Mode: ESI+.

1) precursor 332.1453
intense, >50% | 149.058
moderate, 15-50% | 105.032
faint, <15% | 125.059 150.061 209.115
Diethylene glycol dibenzoate, O=C(OCCOCCOC(=O)c1ccccc1)c1ccccc1; C18H18O5, [M+NH4]+. No standard was run. Likely class: Benzene and substituted derivatives. Confidence 0.97. Retention 4.3 min.
Peak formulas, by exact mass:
- 105.032 C7H5O+ benzoyl
- 149.058 C9H9O2+ (piece *CCOC(=O)c1ccccc1)
- 209.115 C12H17O3+
Possible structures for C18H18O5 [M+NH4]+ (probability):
- Diethylene glycol dibenzoate, O=C(OCCOCCOC(=O)c1ccccc1)c1ccccc1 0.97
- other 0.03

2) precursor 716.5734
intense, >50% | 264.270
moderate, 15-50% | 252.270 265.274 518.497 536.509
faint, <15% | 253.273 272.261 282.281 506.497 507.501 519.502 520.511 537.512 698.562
Ion C40H78NO9+, likely [M+H]+ of C40H77NO9; structure open. Likely class: Sphingolipids. Confidence 1.00. Retention 9.8 min.
Peak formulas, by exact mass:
- 252.270 C17H34N+
- 264.270 C18H34N+
- 272.261 C16H34NO2+
- 282.281 C18H36NO+
- 506.497 C33H64NO2+
- 518.497 C34H64NO2+
- 520.511 C34H66NO2+
- 536.509 C34H66NO3+
- 698.562 C40H76NO8+ (H2O lost)

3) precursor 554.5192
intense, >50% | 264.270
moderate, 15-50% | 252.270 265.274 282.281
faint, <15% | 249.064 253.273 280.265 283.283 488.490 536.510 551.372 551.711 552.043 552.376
Ion C34H68NO4+, likely [M+H]+ of C34H67NO4; structure open. Confidence 0.96. Retention 9.9 min.
Peak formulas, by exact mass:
- 252.270 C17H34N+
- 264.270 C18H34N+
- 282.281 C18H36NO+
- 536.510 C34H66NO3+ (H2O lost)

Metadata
Species: Homo sapiens
Mass spectrometer: maXis
Preparation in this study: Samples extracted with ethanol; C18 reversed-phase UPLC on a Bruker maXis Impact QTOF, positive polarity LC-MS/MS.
Clinical group: healthy late preterm infant
Material: feces
Method: C18 RP-UPLC maXis Impact positive mode
Accession: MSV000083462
